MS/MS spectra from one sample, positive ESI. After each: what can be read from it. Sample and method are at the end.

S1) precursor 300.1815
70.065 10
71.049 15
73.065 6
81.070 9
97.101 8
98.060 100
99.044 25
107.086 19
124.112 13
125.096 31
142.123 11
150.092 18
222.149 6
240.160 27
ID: Ion formula C15H26NO5+; adduct and structure open. RT 301 s.
Peaks: m/z 70.065 C4H8N+; m/z 71.049 C4H7O+; m/z 73.065 C4H9O+; m/z 81.070 C6H9+; m/z 97.101 C7H13+; m/z 98.060 C5H8NO+; m/z 99.044 C5H7O2+; m/z 107.086 C8H11+; m/z 124.112 C8H14N+; m/z 125.096 C8H13O+; m/z 142.123 C8H16NO+; m/z 150.092 C9H12NO+; m/z 222.149 C13H20NO2+ (loss of C2H6O3); m/z 240.160 C13H22NO3+ (loss of C2H4O2)

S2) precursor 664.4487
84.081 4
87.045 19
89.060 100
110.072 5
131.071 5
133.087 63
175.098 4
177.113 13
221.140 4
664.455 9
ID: Ion C30H66NO14+, likely [M+NH4]+ of C30H62O14; structure open. RT 301 s.
Peaks: m/z 87.045 C4H7O2+; m/z 89.060 C4H9O2+; m/z 131.071 C6H11O3+; m/z 664.455 C30H66NO14+ (precursor)

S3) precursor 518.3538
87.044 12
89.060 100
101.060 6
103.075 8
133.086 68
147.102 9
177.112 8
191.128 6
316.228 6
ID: Ion C23H52NO11+, likely [M+NH4]+ of C23H48O11; structure open. RT 302 s.
Peaks: m/z 87.044 C4H7O2+; m/z 89.060 C4H9O2+; m/z 101.060 C5H9O2+; m/z 103.075 C5H11O2+; m/z 147.102 C7H15O3+; m/z 177.112 C8H17O4+; m/z 191.128 C9H19O4+

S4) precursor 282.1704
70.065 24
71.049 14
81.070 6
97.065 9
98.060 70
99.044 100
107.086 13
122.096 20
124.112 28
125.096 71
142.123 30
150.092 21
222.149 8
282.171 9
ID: Ion formula C15H24NO4+; adduct and structure open. RT 303 s.
Peaks: m/z 70.065 C4H8N+; m/z 71.049 C4H7O+; m/z 81.070 C6H9+; m/z 97.065 C6H9O+; m/z 98.060 C5H8NO+; m/z 99.044 C5H7O2+; m/z 107.086 C8H11+; m/z 122.096 C8H12N+; m/z 124.112 C8H14N+; m/z 125.096 C8H13O+; m/z 142.123 C8H16NO+; m/z 150.092 C9H12NO+; m/z 222.149 C13H20NO2+ (loss of C2H4O2); m/z 282.171 C15H24NO4+ (precursor)

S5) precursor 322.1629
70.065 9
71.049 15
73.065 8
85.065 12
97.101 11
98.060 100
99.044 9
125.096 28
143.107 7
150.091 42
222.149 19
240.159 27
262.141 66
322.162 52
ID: Ion formula C15H25NNaO5+; adduct and structure open. Another ion of the same compound would help confirm this. RT 303 s.
Peaks: m/z 70.065 C4H8N+; m/z 71.049 C4H7O+; m/z 73.065 C4H9O+; m/z 85.065 C5H9O+; m/z 97.101 C7H13+; m/z 98.060 C5H8NO+; m/z 99.044 C5H7O2+; m/z 125.096 C8H13O+; m/z 143.107 C8H15O2+; m/z 150.091 C9H12NO+; m/z 222.149 C13H20NO2+; m/z 240.159 C13H22NO3+ (loss of C2H3NaO2); m/z 262.141 C13H21NNaO3+ (loss of C2H4O2); m/z 322.162 C15H25NNaO5+ (precursor)

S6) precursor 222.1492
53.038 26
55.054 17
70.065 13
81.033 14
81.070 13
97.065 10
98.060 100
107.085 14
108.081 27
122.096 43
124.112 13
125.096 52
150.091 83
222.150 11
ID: Ion formula C13H20NO2+; adduct and structure open. Co-elutes with S5, which gives this ion as a fragment: possibly formed in the source. RT 303 s.
Peaks: m/z 53.038 C4H5+; m/z 55.054 C4H7+; m/z 70.065 C4H8N+; m/z 81.033 C5H5O+; m/z 81.070 C6H9+; m/z 97.065 C6H9O+; m/z 98.060 C5H8NO+; m/z 107.085 C8H11+; m/z 108.081 C7H10N+; m/z 122.096 C8H12N+; m/z 124.112 C8H14N+ (loss of C5H6O2); m/z 125.096 C8H13O+ (loss of C5H7NO); m/z 150.091 C9H12NO+ (loss of C4H8O); m/z 222.150 C13H20NO2+ (precursor)

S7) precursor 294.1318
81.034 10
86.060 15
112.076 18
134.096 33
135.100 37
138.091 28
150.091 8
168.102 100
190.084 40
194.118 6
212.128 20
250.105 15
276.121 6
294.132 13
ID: Ion formula C13H21NNaO5+; adduct and structure open. Another ion of the same compound would help confirm this. RT 304 s.
Peaks: m/z 81.034 C5H5O+; m/z 86.060 C4H8NO+; m/z 112.076 C6H10NO+; m/z 134.096 C9H12N+; m/z 138.091 C8H12NO+; m/z 150.091 C9H12NO+; m/z 168.102 C9H14NO2+; m/z 190.084 C9H13NNaO2+; m/z 194.118 C11H16NO2+; m/z 212.128 C11H18NO3+ (loss of C2H3NaO2); m/z 250.105 C11H17NNaO4+ (loss of C2H4O); m/z 276.121 C13H19NNaO4+ (loss of H2O); m/z 294.132 C13H21NNaO5+ (precursor)

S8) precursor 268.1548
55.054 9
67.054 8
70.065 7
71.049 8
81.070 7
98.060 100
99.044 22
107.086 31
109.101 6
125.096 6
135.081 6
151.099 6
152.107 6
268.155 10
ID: Ion formula C14H22NO4+; adduct and structure open. RT 306 s.
Peaks: m/z 55.054 C4H7+; m/z 67.054 C5H7+; m/z 70.065 C4H8N+; m/z 71.049 C4H7O+; m/z 81.070 C6H9+; m/z 98.060 C5H8NO+; m/z 99.044 C5H7O2+; m/z 107.086 C8H11+; m/z 109.101 C8H13+; m/z 125.096 C8H13O+; m/z 135.081 C9H11O+; m/z 152.107 C9H14NO+; m/z 268.155 C14H22NO4+ (precursor)

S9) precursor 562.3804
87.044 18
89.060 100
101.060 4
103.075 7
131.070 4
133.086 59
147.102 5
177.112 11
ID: Ion C25H56NO12+, likely [M+NH4]+ of C25H52O12; structure open. RT 306 s.
Candidates for C25H52O12 [M+NH4]+, with the chance of each: CC(C)OCCOCCOCCOCCOCCOCCOCCOCCOCCOCCOCCO (0.06); CCOCCOCCOCCOCCOCCOCCOCCOCCOCCOCCOCCOC (0.05); CC(COCCOCCOCCOCCOCCO)OCC(C)OCC(C)OCCOCCOCCO (in silico) (0.04); not listed (0.85)
Peaks: m/z 87.044 C4H7O2+; m/z 89.060 C4H9O2+; m/z 101.060 C5H9O2+; m/z 103.075 C5H11O2+; m/z 131.070 C6H11O3+; m/z 147.102 C7H15O3+; m/z 177.112 C8H17O4+

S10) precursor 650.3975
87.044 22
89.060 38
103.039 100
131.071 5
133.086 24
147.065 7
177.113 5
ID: Ion C28H60NO15+, likely [M+NH4]+ of C28H56O15; structure open. RT 307 s.
Candidates for C28H56O15 [M+NH4]+, with the chance of each: CCOC(=O)COCCOCCOCCOCCOCCOCCOCCOCCOCCOCCOCCOCCO (in silico) (0.06); COC(=O)CCOCCOCCOCCOCCOCCOCCOCCOCCOCCOCCOCCOCCO (0.04); not listed (0.90)
Peaks: m/z 87.044 C4H7O2+; m/z 89.060 C4H9O2+; m/z 103.039 C4H7O3+; m/z 131.071 C6H11O3+; m/z 147.065 C6H11O4+; m/z 177.113 C8H17O4+

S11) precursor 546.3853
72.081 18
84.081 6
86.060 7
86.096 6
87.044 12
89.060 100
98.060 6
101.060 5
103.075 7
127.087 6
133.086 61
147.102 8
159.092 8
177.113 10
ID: Ion C25H56NO11+, likely [M+NH4]+ of C25H52O11; structure open. RT 307 s.
Candidates for C25H52O11 [M+NH4]+, with the chance of each: CC(CO)OCC(C)OCC(C)OCC(C)OCC(C)OCCOCCOCCOCCOCCO (in silico) (0.11); CC(O)COC(C)COC(C)COC(C)COC(C)COCCOCCOCCOCCOCCO (in silico) (0.05); not listed (0.84)
Peaks: m/z 87.044 C4H7O2+; m/z 89.060 C4H9O2+; m/z 101.060 C5H9O2+; m/z 103.075 C5H11O2+; m/z 147.102 C7H15O3+; m/z 177.113 C8H17O4+

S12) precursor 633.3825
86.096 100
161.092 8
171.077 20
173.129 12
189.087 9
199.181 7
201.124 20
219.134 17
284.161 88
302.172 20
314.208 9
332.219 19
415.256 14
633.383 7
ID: Ion C28H53N6O10+, likely [M+H]+ of C28H52N6O10; structure open. RT 308 s.
Peaks: m/z 86.096 C5H12N+; m/z 161.092 C6H13N2O3+; m/z 171.077 C7H11N2O3+; m/z 173.129 C8H17N2O2+; m/z 189.087 C7H13N2O4+; m/z 199.181 C11H23N2O+; m/z 201.124 C9H17N2O3+; m/z 284.161 C13H22N3O4+; m/z 302.172 C13H24N3O5+; m/z 314.208 C15H28N3O4+; m/z 332.219 C15H30N3O5+; m/z 415.256 C19H35N4O6+; m/z 633.383 C28H53N6O10+ (precursor)

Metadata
Source: Burkholderia
Instrument: Orbitrap ID-X
Run details: extract: XAD resin; method: Orbitrap ID-X LC-MS/MS
Data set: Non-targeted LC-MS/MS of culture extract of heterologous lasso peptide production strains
Tags: Lasso Peptides, Heterologous Production, Natural Products
